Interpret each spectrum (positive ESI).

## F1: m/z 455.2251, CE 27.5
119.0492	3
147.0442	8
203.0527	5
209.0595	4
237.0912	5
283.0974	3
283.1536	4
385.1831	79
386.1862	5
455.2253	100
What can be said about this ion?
C21H36NaO9+; most likely C21H36O9 as [M+Na]+. No structure assigned. Confidence 0.99.
Fragment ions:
- 119.0492 = C8H7O+
- 147.0442 = C9H7O2+
- 203.0527 = C6H12NaO6+
- 209.0595 = C14H9O2+
- 237.0912 = C16H13O2+
- 385.1831 = C17H30NaO8+
- 455.2253 = C21H36NaO9+ (precursor)

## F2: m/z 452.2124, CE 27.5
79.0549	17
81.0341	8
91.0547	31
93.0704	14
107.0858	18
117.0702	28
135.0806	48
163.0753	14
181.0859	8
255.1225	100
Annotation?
C19H34NO11+; most likely C19H30O11 as [M+NH4]+. No structure assigned. Confidence 0.98.
Fragment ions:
- 79.0549 = C6H7+
- 81.0341 = C5H5O+
- 91.0547 = C7H7+
- 93.0704 = C7H9+
- 107.0858 = C8H11+
- 117.0702 = C9H9+
- 135.0806 = C9H11O+
- 163.0753 = C10H11O2+
- 181.0859 = C10H13O3+
- 255.1225 = C13H19O5+

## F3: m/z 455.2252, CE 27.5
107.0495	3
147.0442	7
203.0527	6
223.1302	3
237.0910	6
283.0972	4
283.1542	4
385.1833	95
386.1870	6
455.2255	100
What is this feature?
C21H36NaO9+; most likely C21H36O9 as [M+Na]+. No structure assigned. Confidence 0.99.
Fragment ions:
- 147.0442 = C9H7O2+
- 203.0527 = C6H12NaO6+
- 237.0910 = C16H13O2+
- 283.1542 = C15H23O5+
- 385.1833 = C17H30NaO8+
- 455.2255 = C21H36NaO9+ (precursor)

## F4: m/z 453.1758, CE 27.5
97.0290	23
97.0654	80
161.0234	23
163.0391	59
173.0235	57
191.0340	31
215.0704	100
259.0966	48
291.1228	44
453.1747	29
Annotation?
The ion is C22H29O10+. Confidence 0.99.
Fragment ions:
- 97.0290 = C5H5O2+
- 97.0654 = C6H9O+
- 161.0234 = C9H5O3+
- 163.0391 = C9H7O3+
- 191.0340 = C10H7O4+
- 215.0704 = C13H11O3+
- 259.0966 = C15H15O4+
- 291.1228 = C16H19O5+
- 453.1747 = C22H29O10+ (precursor)

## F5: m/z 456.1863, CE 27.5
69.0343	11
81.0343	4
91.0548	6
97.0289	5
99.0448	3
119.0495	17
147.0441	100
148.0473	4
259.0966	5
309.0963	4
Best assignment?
C21H30NO10+; most likely C21H26O10 as [M+NH4]+. No structure assigned. Likely class: Cinnamic acids and derivatives. Confidence 0.96.
Fragment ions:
- 69.0343 = C4H5O+
- 91.0548 = C7H7+
- 97.0289 = C5H5O2+
- 119.0495 = C8H7O+
- 147.0441 = C9H7O2+
- 259.0966 = C15H15O4+

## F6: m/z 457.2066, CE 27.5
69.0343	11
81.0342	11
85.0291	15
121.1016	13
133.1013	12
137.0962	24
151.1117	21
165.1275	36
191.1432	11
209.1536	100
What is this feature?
The ion is C22H33O10+. Likely class: Fatty Acyls. Confidence 0.99.
Fragment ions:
- 69.0343 = C4H5O+
- 81.0342 = C5H5O+
- 85.0291 = C4H5O2+
- 121.1016 = C9H13+
- 133.1013 = C10H13+
- 137.0962 = C9H13O+
- 151.1117 = C10H15O+
- 165.1275 = C11H17O+
- 191.1432 = C13H19O+
- 209.1536 = C13H21O2+

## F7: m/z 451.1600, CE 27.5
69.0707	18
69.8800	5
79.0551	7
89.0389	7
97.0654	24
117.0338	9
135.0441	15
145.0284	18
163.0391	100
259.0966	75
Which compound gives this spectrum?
C22H27O10+; most likely C22H26O10 as [M+H]+. No structure assigned. Likely class: Organooxygen compounds. Confidence 0.71.
Fragment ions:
- 69.0707 = C5H9+
- 79.0551 = C6H7+
- 89.0389 = C7H5+
- 97.0654 = C6H9O+
- 117.0338 = C8H5O+
- 135.0441 = C8H7O2+
- 145.0284 = C9H5O2+
- 163.0391 = C9H7O3+
- 259.0966 = C15H15O4+

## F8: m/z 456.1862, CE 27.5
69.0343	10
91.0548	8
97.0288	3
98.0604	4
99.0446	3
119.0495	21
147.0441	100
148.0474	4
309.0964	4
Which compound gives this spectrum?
C21H30NO10+; most likely C21H26O10 as [M+NH4]+. No structure assigned. Likely class: Cinnamic acids and derivatives. Confidence 0.96.
Fragment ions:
- 69.0343 = C4H5O+
- 91.0548 = C7H7+
- 119.0495 = C8H7O+
- 147.0441 = C9H7O2+

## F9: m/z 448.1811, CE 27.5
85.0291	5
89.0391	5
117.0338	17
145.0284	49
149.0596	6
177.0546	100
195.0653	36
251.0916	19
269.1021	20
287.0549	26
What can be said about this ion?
C19H30NO11+; most likely C19H26O11 as [M+NH4]+. No structure assigned. Confidence 0.96.
Fragment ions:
- 85.0291 = C4H5O2+
- 89.0391 = C7H5+
- 117.0338 = C8H5O+
- 145.0284 = C9H5O2+
- 149.0596 = C9H9O2+
- 177.0546 = C10H9O3+
- 195.0653 = C10H11O4+
- 251.0916 = C13H15O5+
- 269.1021 = C13H17O6+

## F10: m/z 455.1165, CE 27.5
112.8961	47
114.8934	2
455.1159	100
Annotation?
Unknown.

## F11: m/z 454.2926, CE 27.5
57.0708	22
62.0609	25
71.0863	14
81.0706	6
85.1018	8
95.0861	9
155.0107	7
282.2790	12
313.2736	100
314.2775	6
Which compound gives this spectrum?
Fragments are those of a lysophosphatidylethanolamine. Mass fits LPE 16:0, C21H44NO7P, as [M+H]+.
Fragment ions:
- 57.0708 = C4H9+
- 62.0609 = C2H8NO+
- 71.0863 = C5H11+
- 81.0706 = C6H9+
- 85.1018 = C6H13+
- 95.0861 = C7H11+
- 155.0107 = C3H8O5P+
- 282.2790 = C18H36NO+
- 313.2736 = C19H37O3+

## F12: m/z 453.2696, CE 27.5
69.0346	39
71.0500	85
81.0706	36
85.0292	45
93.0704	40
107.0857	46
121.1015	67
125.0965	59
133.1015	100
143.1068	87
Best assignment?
C21H41O10+; most likely C21H40O10 as [M+H]+. No structure assigned. Confidence 0.92.
Fragment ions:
- 69.0346 = C4H5O+
- 71.0500 = C4H7O+
- 81.0706 = C6H9+
- 85.0292 = C4H5O2+
- 93.0704 = C7H9+
- 107.0857 = C8H11+
- 121.1015 = C9H13+
- 125.0965 = C8H13O+
- 133.1015 = C10H13+
- 143.1068 = C8H15O2+

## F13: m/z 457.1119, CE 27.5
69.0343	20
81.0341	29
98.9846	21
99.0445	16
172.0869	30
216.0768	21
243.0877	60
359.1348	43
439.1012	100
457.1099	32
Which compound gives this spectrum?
Putatively flavin mononucleotide (C17H21N4O9P, [M+H]+): Cc1cc2nc3c(=O)[nH]c(=O)nc-3n(CC(O)C(O)C(O)COP(=O)(O)O)c2cc1C. Class: Nucleosides, nucleotides, and analogues / Flavin nucleotides.
Fragment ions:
- 69.0343 = C4H5O+
- 81.0341 = C5H5O+
- 98.9846 = H4O4P+
- 99.0445 = C5H7O2+
- 172.0869 = C10H10N3+
- 216.0768 = C11H10N3O2+
- 359.1348 = C17H19N4O5+
- 439.1012 = C17H20N4O8P+
- 457.1099 = C17H22N4O9P+ (precursor)

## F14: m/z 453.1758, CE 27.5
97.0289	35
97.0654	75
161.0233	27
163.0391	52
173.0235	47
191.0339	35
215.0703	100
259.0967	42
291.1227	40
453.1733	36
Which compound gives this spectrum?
The ion is C22H29O10+. Confidence 0.99.
Fragment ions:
- 97.0289 = C5H5O2+
- 97.0654 = C6H9O+
- 161.0233 = C9H5O3+
- 163.0391 = C9H7O3+
- 191.0339 = C10H7O4+
- 215.0703 = C13H11O3+
- 259.0967 = C15H15O4+
- 291.1227 = C16H19O5+
- 453.1733 = C22H29O10+ (precursor)

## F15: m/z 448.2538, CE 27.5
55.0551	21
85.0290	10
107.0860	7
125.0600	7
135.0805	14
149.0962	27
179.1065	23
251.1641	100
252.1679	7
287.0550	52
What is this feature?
C21H38NO9+; most likely C21H34O9 as [M+NH4]+. No structure assigned. Confidence 0.98.
Fragment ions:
- 55.0551 = C4H7+
- 85.0290 = C4H5O2+
- 107.0860 = C8H11+
- 125.0600 = C7H9O2+
- 135.0805 = C9H11O+
- 149.0962 = C10H13O+
- 179.1065 = C11H15O2+
- 251.1641 = C15H23O3+

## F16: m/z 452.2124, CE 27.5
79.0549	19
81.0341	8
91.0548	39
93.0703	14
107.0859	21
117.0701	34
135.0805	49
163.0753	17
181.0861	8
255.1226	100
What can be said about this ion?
C19H34NO11+; most likely C19H30O11 as [M+NH4]+. No structure assigned. Confidence 0.98.
Fragment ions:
- 79.0549 = C6H7+
- 81.0341 = C5H5O+
- 91.0548 = C7H7+
- 93.0703 = C7H9+
- 107.0859 = C8H11+
- 117.0701 = C9H9+
- 135.0805 = C9H11O+
- 163.0753 = C10H11O2+
- 181.0861 = C10H13O3+
- 255.1226 = C13H19O5+

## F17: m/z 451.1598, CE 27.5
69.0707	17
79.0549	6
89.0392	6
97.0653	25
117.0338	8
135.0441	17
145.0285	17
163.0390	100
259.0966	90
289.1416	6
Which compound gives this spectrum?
C22H27O10+; most likely C22H26O10 as [M+H]+. No structure assigned. Likely class: Organooxygen compounds. Confidence 0.71.
Fragment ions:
- 69.0707 = C5H9+
- 79.0549 = C6H7+
- 89.0392 = C7H5+
- 97.0653 = C6H9O+
- 117.0338 = C8H5O+
- 135.0441 = C8H7O2+
- 145.0285 = C9H5O2+
- 163.0390 = C9H7O3+
- 259.0966 = C15H15O4+

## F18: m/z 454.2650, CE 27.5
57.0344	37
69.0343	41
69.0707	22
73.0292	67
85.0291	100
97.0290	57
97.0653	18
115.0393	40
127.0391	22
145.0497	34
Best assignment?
C20H40NO10+; most likely C20H36O10 as [M+NH4]+. No structure assigned. Likely class: Fatty Acyls. Confidence 0.97.
Fragment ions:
- 57.0344 = C3H5O+
- 69.0343 = C4H5O+
- 69.0707 = C5H9+
- 73.0292 = C3H5O2+
- 85.0291 = C4H5O2+
- 97.0290 = C5H5O2+
- 97.0653 = C6H9O+
- 115.0393 = C5H7O3+
- 127.0391 = C6H7O3+
- 145.0497 = C6H9O4+

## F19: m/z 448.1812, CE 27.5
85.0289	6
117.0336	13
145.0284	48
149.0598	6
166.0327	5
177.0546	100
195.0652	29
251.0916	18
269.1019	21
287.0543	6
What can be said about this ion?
C19H30NO11+; most likely C19H26O11 as [M+NH4]+. No structure assigned. Confidence 0.94.
Fragment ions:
- 85.0289 = C4H5O2+
- 117.0336 = C8H5O+
- 145.0284 = C9H5O2+
- 149.0598 = C9H9O2+
- 177.0546 = C10H9O3+
- 195.0652 = C10H11O4+
- 251.0916 = C13H15O5+
- 269.1019 = C13H17O6+

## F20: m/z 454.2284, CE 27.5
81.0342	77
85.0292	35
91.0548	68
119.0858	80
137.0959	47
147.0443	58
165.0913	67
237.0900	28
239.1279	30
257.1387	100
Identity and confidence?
C19H36NO11+; most likely C19H32O11 as [M+NH4]+. No structure assigned. Confidence 0.95.
Fragment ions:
- 81.0342 = C5H5O+
- 85.0292 = C4H5O2+
- 91.0548 = C7H7+
- 119.0858 = C9H11+
- 137.0959 = C9H13O+
- 147.0443 = C9H7O2+
- 165.0913 = C10H13O2+
- 239.1279 = C13H19O4+
- 257.1387 = C13H21O5+

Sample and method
Source given for the study: Lygodium japonicum
MS platform: Q Exactive
Project: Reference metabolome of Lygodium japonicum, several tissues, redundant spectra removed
